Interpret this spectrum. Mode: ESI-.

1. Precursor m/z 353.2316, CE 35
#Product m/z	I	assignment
353.231	999	C20H33O5- precursor
167.107	281	C10H15O2-
153.066	89
85.029	50	C4H5O2-
317.210	46	C20H29O3- (2 H2O lost)
306.942	46
197.117	44	C11H17O3-
139.112	43	C9H15O-
235.133	43	C14H19O3-
335.222	37	C20H31O4- (H2O lost)
183.102	30	C10H15O3-
239.161	27
-> Ion C20H33O5-, likely [M-H]- of C20H34O5; structure open. RT = 1.7 min

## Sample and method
Organism: Homo sapiens
Acquired on: Obitrap ID-X Tribrid
Decomposition stage: Fresh
Material: tibial bone
Time: 2-10 days (fresh, pre-placement)
Clinical group: deceased body donor
Method: HILIC, negative ESI, metabolomics
Title: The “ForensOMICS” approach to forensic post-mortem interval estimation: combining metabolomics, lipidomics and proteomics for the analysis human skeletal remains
